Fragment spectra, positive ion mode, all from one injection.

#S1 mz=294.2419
(95.085, 46) (C7H11+), (107.085, 50) (C8H11+), (109.101, 50) (C8H13+), (119.085, 40) (C9H11+), (121.101, 84) (C9H13+), (125.096, 86) (C8H13O+), (133.101, 61) (C10H13+), (135.117, 91) (C10H15+), (137.096, 53) (C9H13O+), (139.112, 71) (C9H15O+), (147.117, 47) (C11H15+), (149.133, 57) (C11H17+), (151.112, 71) (C10H15O+), (161.133, 56) (C12H17+), (165.128, 58) (C11H17O+), (170.118, 54) (C9H16NO2+), (175.148, 49) (C13H19+), (179.143, 48) (C12H19O+), (231.211, 48) (C17H27+), (241.195, 75) (C18H25+), (249.222, 84) (C17H29O+), (259.206, 151) (C18H27O+), (276.232, 40) (C18H30NO+), (277.217, 1000) (C18H29O2+), (294.242, 469) (C18H32NO2+ precursor)
The ion is C18H32NO2+. RT = 6.1 min

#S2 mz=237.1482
(115.075, 67) (C6H11O2+), (116.968, 412), (134.979, 46), (149.060, 572) (C9H9O2+), (195.036, 535), (219.138, 1000) (C14H19O2+), (237.148, 207) (C14H21O3+ precursor)
C14H21O3+; most likely C14H20O3 as [M+H]+. No structure assigned. Likely class: Organooxygen compounds. RT = 6.3 min

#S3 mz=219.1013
(95.049, 28) (C6H7O+), (105.045, 73), (121.029, 33) (C7H5O2+), (135.081, 54) (C9H11O+), (141.001, 441), (145.065, 317) (C10H9O+), (147.081, 67) (C10H11O+), (149.060, 528) (C9H9O2+), (149.097, 27) (C10H13O+), (163.076, 78) (C10H11O2+), (173.061, 69) (C11H9O2+), (173.096, 487) (C12H13O+), (175.112, 49) (C12H15O+), (177.091, 56) (C11H13O2+), (191.071, 211) (C11H11O3+), (191.107, 128) (C12H15O2+), (201.092, 320) (C13H13O2+), (201.128, 122), (219.102, 1000) (C13H15O3+ precursor)
The ion is C13H15O3+. RT = 6.3 min

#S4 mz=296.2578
(93.070, 44) (C7H9+), (95.085, 192) (C7H11+), (107.085, 68) (C8H11+), (109.101, 199) (C8H13+), (113.096, 60) (C7H13O+), (121.101, 149) (C9H13+), (123.117, 105) (C9H15+), (127.112, 155) (C8H15O+), (133.101, 70) (C10H13+), (135.117, 205) (C10H15+), (137.133, 79) (C10H17+), (147.117, 67) (C11H15+), (149.133, 129) (C11H17+), (151.148, 53) (C11H19+), (153.128, 113) (C10H17O+), (161.133, 76) (C12H17+), (163.148, 57) (C12H19+), (167.143, 101) (C11H19O+), (169.122, 63) (C10H17O2+), (173.133, 45), (233.227, 266) (C17H29+), (243.211, 181) (C18H27+), (251.237, 71) (C17H31O+), (261.222, 350) (C18H29O+), (279.197, 76), (279.232, 1000) (C18H31O2+), (296.258, 204) (C18H34NO2+ precursor)
The ion is C18H34NO2+. RT = 6.7 min

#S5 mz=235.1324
(113.060, 1000) (C6H9O2+), (135.081, 49) (C9H11O+), (167.070, 48) (C9H11O3+), (175.112, 52) (C12H15O+), (189.128, 59) (C13H17O+), (217.123, 70) (C14H17O2+), (235.134, 392) (C14H19O3+ precursor)
The ion is C14H19O3+. RT = 6.8 min

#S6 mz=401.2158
(101.060, 144) (C5H9O2+), (111.044, 470) (C6H7O2+), (129.055, 492) (C6H9O3+), (147.065, 67) (C6H11O4+), (183.102, 360) (C10H15O3+), (201.112, 1000) (C10H17O4+), (255.159, 78) (C14H23O4+)
The ion is C20H33O8+. Likely class: Carboxylic acids and derivatives. RT = 7.0 min

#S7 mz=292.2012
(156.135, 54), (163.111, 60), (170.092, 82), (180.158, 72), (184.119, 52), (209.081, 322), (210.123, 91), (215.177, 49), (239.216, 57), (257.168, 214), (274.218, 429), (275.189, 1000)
Not annotated. RT = 7.9 min

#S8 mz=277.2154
(149.060, 46) (C9H9O2+), (165.128, 43) (C11H17O+), (259.207, 54) (C18H27O+), (277.214, 1000) (C18H29O2+ precursor)
The ion is C18H29O2+. RT = 7.9 min.
Possible structures for C18H28O2 [M+H]+ (probability): 7% 4-undecylbenzoic acid, CCCCCCCCCCCc1ccc(C(=O)O)cc1; 5% 17beta-hydroxy-5beta-estran-3-one, CC12CCC3C4CCC(=O)CC4CCC3C1CCC2O; 88% other

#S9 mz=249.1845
(107.049, 23) (C7H7O+), (109.065, 13) (C7H9O+), (109.101, 69) (C8H13+), (123.080, 14) (C8H11O+), (127.075, 121) (C7H11O2+), (133.065, 15) (C9H9O+), (135.081, 273) (C9H11O+), (147.081, 41) (C10H11O+), (149.060, 48) (C9H9O2+), (149.096, 124) (C10H13O+), (151.076, 139) (C9H11O2+), (161.096, 36) (C11H13O+), (163.112, 43) (C11H15O+), (165.091, 37) (C10H13O2+), (175.112, 221) (C12H15O+), (177.127, 30) (C12H17O+), (179.071, 16), (179.107, 41) (C11H15O2+), (189.128, 47) (C13H17O+), (191.107, 13) (C12H15O2+), (191.143, 16) (C13H19O+), (193.123, 111) (C12H17O2+), (203.143, 18) (C14H19O+), (207.138, 11) (C13H19O2+), (231.138, 73), (231.175, 91) (C16H23O+), (249.185, 1000) (C16H25O2+ precursor)
The ion is C16H25O2+. RT = 8.7 min

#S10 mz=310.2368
(95.085, 40) (C7H11+), (109.101, 44) (C8H13+), (113.096, 55) (C7H13O+), (133.101, 40) (C10H13+), (149.096, 44) (C10H13O+), (163.112, 73) (C11H15O+), (165.128, 51) (C11H17O+), (223.133, 71) (C13H19O3+), (229.195, 46) (C17H25+), (247.206, 251) (C17H27O+), (257.190, 54) (C18H25O+), (265.216, 118) (C17H29O2+), (275.201, 415) (C18H27O2+), (292.228, 88) (C18H30NO2+), (293.212, 1000) (C18H29O3+), (310.236, 326) (C18H32NO3+ precursor)
The ion is C18H32NO3+. RT = 8.7 min

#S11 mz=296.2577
(93.070, 52) (C7H9+), (95.085, 162) (C7H11+), (107.085, 76) (C8H11+), (109.101, 161) (C8H13+), (121.101, 160) (C9H13+), (123.117, 105) (C9H15+), (127.112, 67) (C8H15O+), (135.117, 189) (C10H15+), (137.133, 72) (C10H17+), (139.112, 52) (C9H15O+), (141.128, 99) (C9H17O+), (147.117, 51) (C11H15+), (149.133, 102) (C11H17+), (151.148, 46) (C11H19+), (153.128, 169) (C10H17O+), (155.143, 45) (C10H19O+), (161.133, 43) (C12H17+), (163.148, 47) (C12H19+), (167.144, 43) (C11H19O+), (177.164, 45) (C13H21+), (233.227, 178) (C17H29+), (243.211, 156) (C18H27+), (251.237, 126) (C17H31O+), (261.222, 386) (C18H29O+), (278.248, 43) (C18H32NO+), (279.232, 1000) (C18H31O2+), (296.258, 243) (C18H34NO2+ precursor)
The ion is C18H34NO2+. RT = 9.9 min

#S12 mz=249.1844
(107.049, 18) (C7H7O+), (109.101, 75) (C8H13+), (133.065, 34) (C9H9O+), (135.081, 175) (C9H11O+), (147.081, 43) (C10H11O+), (149.096, 117) (C10H13O+), (151.076, 183) (C9H11O2+), (161.096, 58) (C11H13O+), (163.112, 33) (C11H15O+), (165.091, 57) (C10H13O2+), (175.112, 125) (C12H15O+), (177.128, 51) (C12H17O+), (179.107, 329) (C11H15O2+), (189.128, 37) (C13H17O+), (191.143, 13) (C13H19O+), (193.123, 34) (C12H17O2+), (203.143, 23) (C14H19O+), (216.139, 32), (217.142, 48), (231.138, 13), (231.175, 149) (C16H23O+), (249.185, 1000) (C16H25O2+ precursor)
C16H25O2+; most likely C16H24O2 as [M+H]+. No structure assigned. RT = 9.9 min

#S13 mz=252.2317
(95.085, 117) (C7H11+), (97.101, 42) (C7H13+), (100.076, 33) (C5H10NO+), (109.101, 105) (C8H13+), (114.091, 56) (C6H12NO+), (119.085, 48) (C9H11+), (121.101, 64) (C9H13+), (123.117, 89) (C9H15+), (128.107, 51) (C7H14NO+), (133.101, 77) (C10H13+), (135.117, 80) (C10H15+), (137.133, 101) (C10H17+), (142.123, 40) (C8H16NO+), (147.117, 76), (149.133, 37) (C11H17+), (150.063, 28), (151.112, 29) (C10H15O+), (151.148, 98) (C11H19+), (153.128, 29) (C10H17O+), (156.138, 41) (C9H18NO+), (161.133, 76), (170.154, 33) (C10H20NO+), (175.148, 38) (C13H19+), (191.180, 41) (C14H23+), (193.195, 81) (C14H25+), (217.195, 636) (C16H25+), (235.206, 700) (C16H27O+), (252.232, 1000) (C16H30NO+ precursor)
The ion is C16H30NO+. Likely class: Fatty Acyls. RT = 10.2 min

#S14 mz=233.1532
(95.085, 21) (C7H11+), (107.085, 5) (C8H11+), (109.101, 14) (C8H13+), (121.101, 28) (C9H13+), (123.117, 9) (C9H15+), (135.081, 27) (C9H11O+), (135.117, 32) (C10H15+), (137.133, 9) (C10H17+), (149.060, 47) (C9H9O2+), (149.096, 8) (C10H13O+), (149.133, 21) (C11H17+), (151.033, 17), (151.148, 16) (C11H19+), (159.080, 7) (C11H11O+), (163.076, 9) (C10H11O2+), (163.112, 9) (C11H15O+), (163.148, 10) (C12H19+), (175.112, 5) (C12H15O+), (177.091, 13) (C11H13O2+), (177.164, 7) (C13H21+), (187.112, 16) (C13H15O+), (187.149, 6) (C14H19+), (191.107, 21) (C12H15O2+), (205.123, 52) (C13H17O2+), (215.143, 63) (C15H19O+), (215.180, 6), (233.154, 1000) (C15H21O2+ precursor)
The ion is C15H21O2+. RT = 10.7 min

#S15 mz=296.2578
(93.070, 66) (C7H9+), (95.085, 298) (C7H11+), (97.101, 79) (C7H13+), (107.085, 102) (C8H11+), (109.101, 231) (C8H13+), (111.080, 54) (C7H11O+), (121.101, 333) (C9H13+), (123.117, 131) (C9H15+), (125.096, 50) (C8H13O+), (133.101, 75) (C10H13+), (135.117, 298) (C10H15+), (137.133, 76) (C10H17+), (139.112, 73) (C9H15O+), (141.128, 75) (C9H17O+), (147.117, 146) (C11H15+), (149.133, 148) (C11H17+), (153.128, 42) (C10H17O+), (155.143, 56) (C10H19O+), (159.117, 43) (C12H15+), (161.133, 172) (C12H17+), (163.148, 72) (C12H19+), (165.128, 41) (C11H17O+), (173.133, 54), (179.144, 42) (C12H19O+), (183.138, 45) (C11H19O2+), (187.149, 45), (189.164, 58), (203.179, 41) (C15H23+), (233.227, 92) (C17H29+), (243.211, 218) (C18H27+), (251.237, 60) (C17H31O+), (261.222, 572) (C18H29O+), (279.232, 1000) (C18H31O2+), (296.259, 161) (C18H34NO2+ precursor)
The ion is C18H34NO2+. RT = 10.8 min

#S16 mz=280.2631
(95.085, 27) (C7H11+), (109.101, 28) (C8H13+), (114.090, 15), (121.101, 16) (C9H13+), (123.117, 30) (C9H15+), (125.096, 9) (C8H13O+), (128.108, 16) (C7H14NO+), (133.101, 12) (C10H13+), (135.117, 20) (C10H15+), (137.132, 10) (C10H17+), (142.123, 14) (C8H16NO+), (147.117, 17) (C11H15+), (149.133, 25) (C11H17+), (151.111, 11), (151.148, 16) (C11H19+), (156.139, 14) (C9H18NO+), (161.134, 15), (163.148, 22) (C12H19+), (165.163, 16), (167.144, 10) (C11H19O+), (170.153, 9) (C10H20NO+), (175.148, 19), (179.180, 9) (C13H23+), (184.171, 9), (189.163, 9), (198.186, 9) (C12H24NO+), (221.227, 33) (C16H29+), (245.227, 159) (C18H29+), (262.225, 20), (263.238, 211) (C18H31O+), (280.264, 1000) (C18H34NO+ precursor)
The ion is C18H34NO+. RT = 11.1 min

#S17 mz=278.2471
(95.085, 170) (C7H11+), (107.086, 56) (C8H11+), (109.101, 158) (C8H13+), (121.101, 86) (C9H13+), (123.117, 153) (C9H15+), (128.107, 44) (C7H14NO+), (133.101, 40) (C10H13+), (135.117, 106) (C10H15+), (137.133, 116) (C10H17+), (145.101, 46) (C11H13+), (147.117, 62) (C11H15+), (149.133, 146) (C11H17+), (151.148, 79) (C11H19+), (159.117, 56), (161.133, 62) (C12H17+), (163.148, 172) (C12H19+), (173.133, 87), (177.128, 42) (C12H17O+), (177.164, 121) (C13H21+), (187.148, 81), (219.211, 45) (C16H27+), (233.227, 80) (C17H29+), (243.211, 475) (C18H27+), (261.221, 1000) (C18H29O+), (278.248, 968) (C18H32NO+ precursor)
The ion is C18H32NO+. RT = 11.3 min

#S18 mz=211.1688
(95.085, 53) (C7H11+), (97.101, 31) (C7H13+), (109.065, 57) (C7H9O+), (109.101, 132) (C8H13+), (111.117, 17) (C8H15+), (113.060, 17) (C6H9O2+), (123.081, 41) (C8H11O+), (123.117, 76) (C9H15+), (127.076, 242) (C7H11O2+), (132.053, 14), (137.096, 21) (C9H13O+), (141.091, 31) (C8H13O2+), (151.112, 13) (C10H15O+), (155.107, 16) (C9H15O2+), (165.164, 183) (C12H21+), (193.159, 24) (C13H21O+), (211.170, 1000) (C13H23O2+ precursor)
C13H23O2+; most likely C13H22O2 as [M+H]+. No structure assigned. RT = 11.4 min.
Possible structures for C13H22O2 [M+H]+ (probability): 17% 2-heptyl-3,4-dimethyl-2H-furan-5-one, CCCCCCCC1OC(=O)C(C)=C1C; 4% 5-methyl-3-(5-methylheptyl)furan-2(5H)-one, CCC(C)CCCCC1=CC(C)OC1=O; 3% 3-nonylideneoxolan-2-one, CCCCCCCCC=C1CCOC1=O; 76% other

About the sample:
Organism: Homo sapiens
MS platform: LTQ Orbitrap Velos
Study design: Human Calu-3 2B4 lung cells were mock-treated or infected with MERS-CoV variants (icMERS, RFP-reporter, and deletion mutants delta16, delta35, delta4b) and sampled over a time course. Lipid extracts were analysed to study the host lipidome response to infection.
Preparation in this study: MPLEx chloroform/methanol extraction; lipid (organic) phase dried and analysed by LC-MS/MS in positive mode on an LTQ Orbitrap Velos.
Run details: method: lipidomics, positive mode; time: 12 hours; material: Calu-3 2B4 cells; treatment: MERS-CoV delta4b mutant infection
Data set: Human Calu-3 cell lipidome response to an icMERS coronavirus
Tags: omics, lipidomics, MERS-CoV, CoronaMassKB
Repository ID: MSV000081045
